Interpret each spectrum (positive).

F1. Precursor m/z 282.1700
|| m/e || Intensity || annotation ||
|| 149.096 || 0.02 || C10H13O+ ||
|| 151.076 || 0.02 || C9H11O2+ ||
|| 178.086 || 0.03 || C10H12NO2+ ||
|| 194.118 || 0.02 || C11H16NO2+ (loss of C4H8O2) ||
|| 215.055 || 0.02 ||  ||
|| 222.113 || 0.02 || C12H16NO3+ (loss of C3H8O) ||
|| 224.092 || 0.03 || C11H14NO4+ (loss of C4H10) ||
|| 236.128 || 0.07 || C13H18NO3+ (loss of C2H6O) ||
|| 246.133 || 0.03 ||  ||
|| 264.086 || 0.04 ||  ||
|| 264.122 || 0.05 ||  ||
|| 264.142 || 0.03 ||  ||
|| 264.160 || 0.04 || C15H22NO3+ (loss of H2O) ||
|| 282.170 || 1.00 || C15H24NO4+ precursor ||
Call: Ion formula C15H24NO4+; adduct and structure open. Retention time: 413 s.

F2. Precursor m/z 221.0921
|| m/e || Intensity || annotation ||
|| 111.081 || 0.06 || C7H11O+ ||
|| 130.065 || 0.10 || C9H8N+ (loss of C2H5NO3) ||
|| 137.096 || 0.07 || C9H13O+ (loss of C2N2O2) ||
|| 157.076 || 0.06 || C10H9N2+ (loss of CH2O2 + H2O) ||
|| 158.060 || 0.22 || C10H8NO+ (loss of CH5NO2) ||
|| 161.096 || 0.10 ||  ||
|| 165.091 || 0.07 || C10H13O2+ (loss of CN2O) ||
|| 171.085 || 0.13 ||  ||
|| 175.087 || 1.00 || C10H11N2O+ (loss of CH2O2) ||
|| 189.034 || 0.08 ||  ||
|| 193.159 || 0.10 ||  ||
|| 203.081 || 0.23 || C11H11N2O2+ (loss of H2O) ||
|| 203.118 || 0.15 ||  ||
|| 221.092 || 0.88 || C11H13N2O3+ precursor ||
Call: Ion C11H13N2O3+, likely [M+H]+ of C11H12N2O3; structure open. Retention time: 414 s.
Candidates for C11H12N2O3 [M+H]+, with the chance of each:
  Oxindolylalanine, NC(CC1C(=O)Nc2ccccc21)C(=O)O (0.47)
  not listed (0.53)

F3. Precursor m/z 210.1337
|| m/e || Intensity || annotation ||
|| 85.029 || 0.88 || C4H5O2+ ||
|| 87.044 || 1.00 || C4H7O2+ ||
|| 99.044 || 0.34 || C5H7O2+ ||
|| 101.060 || 0.24 || C5H9O2+ ||
|| 115.075 || 0.20 || C6H11O2+ (loss of C2H9NO3) ||
|| 129.055 || 0.29 || C6H9O3+ (loss of C2H11NO2) ||
|| 143.070 || 0.51 || C7H11O3+ (loss of CH9NO2) ||
|| 150.092 || 0.21 ||  ||
|| 161.081 || 0.59 || C7H13O4+ (loss of CH7NO) ||
|| 164.071 || 0.21 ||  ||
|| 182.081 || 0.22 ||  ||
|| 192.066 || 0.33 ||  ||
|| 192.102 || 0.69 ||  ||
|| 192.138 || 0.22 ||  ||
Call: Ion C8H20NO5+, likely [M+NH4]+ of C8H16O5; structure open. Likely class: Organooxygen compounds. Retention time: 414 s.

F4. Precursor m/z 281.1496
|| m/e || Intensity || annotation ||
|| 72.081 || 0.02 || C4H10N+ ||
|| 136.076 || 0.05 || C8H10NO+ ||
|| 150.055 || 0.02 || C8H8NO2+ ||
|| 193.134 || 0.01 || C11H17N2O+ (loss of C3H4O3) ||
|| 219.113 || 0.01 || C12H15N2O2+ (loss of C2H6O2) ||
|| 235.107 || 0.02 || C12H15N2O3+ (loss of C2H6O) ||
|| 237.123 || 0.02 || C12H17N2O3+ (loss of C2H4O) ||
|| 245.092 || 0.01 ||  ||
|| 245.129 || 0.13 || C14H17N2O2+ (loss of 2 H2O) ||
|| 263.103 || 0.05 ||  ||
|| 263.139 || 0.18 || C14H19N2O3+ (loss of H2O) ||
|| 264.087 || 0.01 ||  ||
|| 264.123 || 0.02 || C14H18NO4+ (loss of NH3) ||
|| 281.149 || 1.00 || C14H21N2O4+ precursor ||
Call: Ion formula C14H21N2O4+; adduct and structure open. Retention time: 415 s.

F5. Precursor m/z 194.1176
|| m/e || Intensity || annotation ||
|| 121.089 || 0.02 || C8H11N+• ||
|| 147.117 || 0.02 ||  ||
|| 148.076 || 0.01 || C9H10NO+ (loss of C2H6O) ||
|| 148.112 || 0.01 || C10H14N+ (loss of CH2O2) ||
|| 162.055 || 0.01 ||  ||
|| 162.092 || 0.01 || C10H12NO+ (loss of CH4O) ||
|| 166.087 || 0.01 || C9H12NO2+ (loss of C2H4) ||
|| 176.071 || 0.02 ||  ||
|| 176.107 || 0.04 || C11H14NO+ (loss of H2O) ||
|| 177.103 || 0.01 ||  ||
|| 194.118 || 1.00 || C11H16NO2+ precursor ||
Call: Ion formula C11H16NO2+; adduct and structure open. Retention time: 415 s.

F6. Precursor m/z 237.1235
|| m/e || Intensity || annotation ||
|| 74.024 || 0.03 || C2H4NO2+ ||
|| 86.096 || 0.04 || C5H12N+ ||
|| 120.081 || 0.10 || C8H10N+ ||
|| 146.060 || 0.29 || C9H8NO+ (loss of C3H9NO2) ||
|| 164.071 || 0.43 || C9H10NO2+ (loss of C3H7NO) ||
|| 177.102 || 0.04 || C10H13N2O+ (loss of C2H4O2) ||
|| 191.118 || 0.04 || C11H15N2O+ (loss of CH2O2) ||
|| 205.098 || 0.04 || C11H13N2O2+ (loss of CH4O) ||
|| 209.129 || 0.03 || C11H17N2O2+ (loss of CO) ||
|| 219.076 || 0.12 ||  ||
|| 219.112 || 0.16 || C12H15N2O2+ (loss of H2O) ||
|| 219.149 || 0.03 ||  ||
|| 220.097 || 0.04 || C12H14NO3+ (loss of NH3) ||
|| 237.123 || 1.00 || C12H17N2O3+ precursor ||
Call: Ion formula C12H17N2O3+; adduct and structure open. Retention time: 419 s.

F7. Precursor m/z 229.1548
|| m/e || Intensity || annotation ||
|| 70.065 || 0.22 || C4H8N+ ||
|| 86.096 || 0.62 || C5H12N+ ||
|| 110.060 || 0.15 || C6H8NO+ ||
|| 111.044 || 0.14 || C6H7O2+ ||
|| 116.071 || 1.00 || C5H10NO2+ ||
|| 126.055 || 0.08 || C6H8NO2+ ||
|| 127.087 || 0.08 || C6H11N2O+ ||
|| 128.071 || 0.15 || C6H10NO2+ ||
|| 151.087 || 0.10 || C8H11N2O+ (loss of C3H10O2) ||
|| 152.071 || 0.12 || C8H10NO2+ (loss of C3H11NO) ||
|| 169.097 || 0.22 || C8H13N2O2+ (loss of C3H8O) ||
|| 170.081 || 0.22 || C8H12NO3+ (loss of C3H9N) ||
|| 211.108 || 0.16 ||  ||
|| 229.154 || 0.60 || C11H21N2O3+ precursor ||
Call: Ion C11H21N2O3+, likely [M+H]+ of C11H20N2O3; structure open. Likely class: Carboxylic acids and derivatives. Retention time: 419 s.

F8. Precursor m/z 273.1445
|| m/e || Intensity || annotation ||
|| 70.065 || 0.30 || C4H8N+ ||
|| 84.044 || 0.10 || C4H6NO+ ||
|| 86.096 || 0.09 || C5H12N+ ||
|| 116.071 || 0.04 ||  ||
|| 130.086 || 1.00 || C6H12NO2+ ||
|| 144.066 || 0.09 || C6H10NO3+ ||
|| 176.092 || 0.08 || C7H14NO4+ (loss of C5H7NO) ||
|| 213.123 || 0.04 || C10H17N2O3+ (loss of C2H4O2) ||
|| 231.134 || 0.06 || C10H19N2O4+ (loss of C2H2O) ||
|| 255.075 || 0.04 ||  ||
|| 255.113 || 0.04 ||  ||
|| 255.134 || 0.07 || C12H19N2O4+ (loss of H2O) ||
|| 256.118 || 0.20 || C12H18NO5+ (loss of NH3) ||
|| 273.145 || 0.31 || C12H21N2O5+ precursor ||
Call: Ion C12H21N2O5+, likely [M+H]+ of C12H20N2O5; structure open. Likely class: Carboxylic acids and derivatives. Retention time: 421 s.
Candidates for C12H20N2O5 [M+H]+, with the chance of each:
  COC(=O)C(N)CCC(=O)N1CCCC1C(=O)OC (in silico) (0.17)
  not listed (0.83)

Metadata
Listed for the study as a whole: Synechococcus, environmental samples
Mass spectrometer: Q Exactive HF
Preparation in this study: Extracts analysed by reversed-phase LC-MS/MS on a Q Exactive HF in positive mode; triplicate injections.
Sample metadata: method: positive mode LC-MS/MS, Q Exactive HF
Dataset: DOM Interlab-LCMS 2021 - Lab24
Tags: InterLab Study, DOM
Accession: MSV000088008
